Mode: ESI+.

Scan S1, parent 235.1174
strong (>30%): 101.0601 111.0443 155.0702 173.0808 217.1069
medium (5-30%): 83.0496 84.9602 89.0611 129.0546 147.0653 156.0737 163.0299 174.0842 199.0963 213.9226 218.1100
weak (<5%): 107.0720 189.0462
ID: Likely formula C10H18O6 ([M+H]+, ion C10H19O6+). tR 1.8 min.
Fragment ions: m/z 199.0963 C10H15O4+; m/z 147.0653 C6H11O4+; m/z 129.0546 C6H9O3+; m/z 111.0443 C6H7O2+; m/z 101.0601 C5H9O2+; m/z 89.0611 C4H9O2+; m/z 83.0496 C5H7O+
Ranked candidates for C10H18O6 [M+H]+: 0.51 6-[2-(2-hydroxyethoxy)ethoxy]-6-oxohexanoic acid, O=C(O)CCCCC(=O)OCCOCCO; 0.18 bis(2-hydroxyethyl) hexanedioate, O=C(CCCCC(=O)OCCO)OCCO; 0.31 not listed

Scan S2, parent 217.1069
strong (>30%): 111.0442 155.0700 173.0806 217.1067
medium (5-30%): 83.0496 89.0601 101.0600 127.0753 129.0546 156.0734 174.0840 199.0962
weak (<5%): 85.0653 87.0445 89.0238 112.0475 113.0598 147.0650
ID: Ion formula C10H17O5+; adduct and structure open. tR 1.9 min.
Fragment ions: m/z 199.0962 C10H15O4+; m/z 129.0546 C6H9O3+; m/z 127.0753 C7H11O2+; m/z 111.0442 C6H7O2+; m/z 101.0600 C5H9O2+; m/z 89.0601 C4H9O2+; m/z 83.0496 C5H7O+

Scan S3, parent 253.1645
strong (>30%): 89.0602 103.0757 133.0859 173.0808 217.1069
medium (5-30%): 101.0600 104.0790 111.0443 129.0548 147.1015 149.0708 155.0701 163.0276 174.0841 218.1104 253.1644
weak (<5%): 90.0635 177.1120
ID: Likely formula C11H24O6 ([M+H]+, ion C11H25O6+). Likely class: Organooxygen compounds. tR 1.9 min.
Fragment ions: m/z 253.1644 C11H25O6+ (precursor); m/z 177.1120 C8H17O4+; m/z 147.1015 C7H15O3+; m/z 133.0859 C6H13O3+; m/z 129.0548 C6H9O3+; m/z 111.0443 C6H7O2+; m/z 103.0757 C5H11O2+; m/z 101.0600 C5H9O2+; m/z 89.0602 C4H9O2+
Ranked candidates for C11H24O6 [M+H]+: 0.19 2,5,8,11,14-Pentaoxahexadecan-16-ol, COCCOCCOCCOCCOCCO; 0.81 not listed

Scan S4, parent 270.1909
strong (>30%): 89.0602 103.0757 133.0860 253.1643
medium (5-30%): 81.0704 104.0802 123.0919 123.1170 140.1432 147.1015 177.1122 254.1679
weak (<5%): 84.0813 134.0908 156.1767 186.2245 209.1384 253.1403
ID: Best structure, with high confidence: 2,5,8,11,14-Pentaoxahexadecan-16-ol, COCCOCCOCCOCCOCCO (C11H24O6, [M+NH4]+). Likely class: Organooxygen compounds. tR 1.9 min.
Fragment ions: m/z 253.1643 C11H25O6+; m/z 209.1384 C9H21O5+; m/z 177.1122 C8H17O4+; m/z 147.1015 C7H15O3+ from *CCOCCOCCOC; m/z 133.0860 C6H13O3+; m/z 123.1170 C9H15+; m/z 103.0757 C5H11O2+ from *CCOCCOC; m/z 89.0602 C4H9O2+; m/z 81.0704 C6H9+
Ranked candidates for C11H24O6 [M+NH4]+: 0.93 2,5,8,11,14-Pentaoxahexadecan-16-ol, COCCOCCOCCOCCOCCO; 0.07 not listed

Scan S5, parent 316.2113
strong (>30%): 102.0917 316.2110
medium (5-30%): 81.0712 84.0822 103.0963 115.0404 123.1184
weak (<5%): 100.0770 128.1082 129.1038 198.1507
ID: Likely formula C16H29NO5 ([M+H]+, ion C16H30NO5+). Likely class: Fatty Acyls. tR 1.9 min.
Fragment ions: m/z 316.2110 C16H30NO5+ (precursor); m/z 123.1184 C9H15+; m/z 115.0404 C5H7O3+; m/z 102.0917 C5H12NO+; m/z 84.0822 C5H10N+; m/z 81.0712 C6H9+
Ranked candidates for C16H29NO5 [M+H]+: 0.11 COC(=O)CCC(=O)OCCN1C(C)(C)CC(O)CC1(C)C; 0.03 CC1(C)CC(OC(=O)CCCC(=O)O)CC(C)(C)N1CCO (in silico); 0.03 COC(=O)CCC(=O)OC1CC(C)(C)N(CCO)C(C)(C)C1 (in silico); 0.83 not listed

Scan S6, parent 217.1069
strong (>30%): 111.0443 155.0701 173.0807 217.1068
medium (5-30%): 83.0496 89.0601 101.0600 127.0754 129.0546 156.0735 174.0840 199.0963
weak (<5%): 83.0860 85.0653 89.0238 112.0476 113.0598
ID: Ion formula C10H17O5+; adduct and structure open. tR 1.9 min.
Fragment ions: m/z 199.0963 C10H15O4+; m/z 129.0546 C6H9O3+; m/z 127.0754 C7H11O2+; m/z 111.0443 C6H7O2+; m/z 101.0600 C5H9O2+; m/z 89.0601 C4H9O2+; m/z 83.0496 C5H7O+

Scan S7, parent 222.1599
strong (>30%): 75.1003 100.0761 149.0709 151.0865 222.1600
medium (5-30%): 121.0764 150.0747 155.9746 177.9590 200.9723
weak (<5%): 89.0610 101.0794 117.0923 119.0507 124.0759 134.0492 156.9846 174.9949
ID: Likely formula C12H19N3O ([M+H]+, ion C12H20N3O+). Likely class: Benzene and substituted derivatives. tR 2.0 min.
Fragment ions: m/z 222.1600 C12H20N3O+ (precursor); m/z 151.0865 C8H11N2O+; m/z 149.0709 C8H9N2O+; m/z 124.0759 C7H10NO+; m/z 121.0764 C7H9N2+; m/z 119.0507 C8H7O+; m/z 100.0761 C5H10NO+
Ranked candidates for C12H19N3O [M+H]+: 0.12 3-(3-amino-4-methylphenyl)-1,1-diethylurea, CCN(CC)C(=O)Nc1ccc(C)c(N)c1; 0.11 3-(3-amino-2-methylphenyl)-1,1-diethylurea, CCN(CC)C(=O)Nc1cccc(N)c1C; 0.08 3-(5-amino-2-methylphenyl)-1,1-diethylurea, CCN(CC)C(=O)Nc1cc(N)ccc1C; 0.69 not listed

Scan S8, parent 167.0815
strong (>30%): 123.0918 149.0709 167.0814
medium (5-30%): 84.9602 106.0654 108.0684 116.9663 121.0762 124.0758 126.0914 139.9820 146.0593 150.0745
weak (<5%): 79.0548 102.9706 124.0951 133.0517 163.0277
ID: Likely formula C8H10N2O2 ([M+H]+, ion C8H11N2O2+). tR 2.0 min.
Fragment ions: m/z 167.0814 C8H11N2O2+ (precursor); m/z 149.0709 C8H9N2O+; m/z 124.0758 C7H10NO+; m/z 123.0918 C7H11N2+; m/z 121.0762 C7H9N2+; m/z 106.0654 C7H8N+

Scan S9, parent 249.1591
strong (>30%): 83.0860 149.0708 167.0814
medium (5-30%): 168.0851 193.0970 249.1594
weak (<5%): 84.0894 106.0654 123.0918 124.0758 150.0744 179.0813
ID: Likely formula C14H20N2O2 ([M+H]+, ion C14H21N2O2+). Likely class: Benzene and substituted derivatives. tR 2.1 min.
Fragment ions: m/z 249.1594 C14H21N2O2+ (precursor); m/z 193.0970 C10H13N2O2+; m/z 179.0813 C9H11N2O2+; m/z 167.0814 C8H11N2O2+; m/z 149.0708 C8H9N2O+; m/z 83.0860 C6H11+

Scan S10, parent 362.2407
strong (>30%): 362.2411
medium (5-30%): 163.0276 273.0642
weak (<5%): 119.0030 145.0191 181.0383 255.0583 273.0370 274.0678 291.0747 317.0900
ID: Not annotated. tR 2.1 min.

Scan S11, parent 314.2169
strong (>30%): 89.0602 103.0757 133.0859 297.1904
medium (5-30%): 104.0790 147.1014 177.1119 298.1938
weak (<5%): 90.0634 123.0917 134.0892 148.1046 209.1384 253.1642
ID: Likely formula C13H28O7 ([M+NH4]+, ion C13H32NO7+). Likely class: Organooxygen compounds. tR 2.1 min.
Fragment ions: m/z 297.1904 C13H29O7+; m/z 147.1014 C7H15O3+; m/z 133.0859 C6H13O3+; m/z 103.0757 C5H11O2+; m/z 89.0602 C4H9O2+
Ranked candidates for C13H28O7 [M+NH4]+: 0.50 hexaethylene glycol monomethyl ether, COCCOCCOCCOCCOCCOCCO; 0.50 not listed

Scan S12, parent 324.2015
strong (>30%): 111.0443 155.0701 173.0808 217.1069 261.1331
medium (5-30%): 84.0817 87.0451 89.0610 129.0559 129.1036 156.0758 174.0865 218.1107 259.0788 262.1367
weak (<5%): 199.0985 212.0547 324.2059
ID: Likely formula C14H26O7 ([M+NH4]+, ion C14H30NO7+). tR 2.1 min.
Fragment ions: m/z 324.2059 C14H30NO7+ (precursor); m/z 261.1331 C12H21O6+; m/z 129.0559 C6H9O3+; m/z 111.0443 C6H7O2+; m/z 89.0610 C4H9O2+; m/z 87.0451 C4H7O2+

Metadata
Species: Homo sapiens
MS platform: Q Exactive
Study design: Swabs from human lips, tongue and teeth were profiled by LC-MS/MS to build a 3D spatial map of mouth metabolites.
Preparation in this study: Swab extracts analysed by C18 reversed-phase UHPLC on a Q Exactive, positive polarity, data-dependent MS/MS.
Material: mouth swab
Method: C18 RP-UHPLC, Q Exactive, positive mode
Dataset: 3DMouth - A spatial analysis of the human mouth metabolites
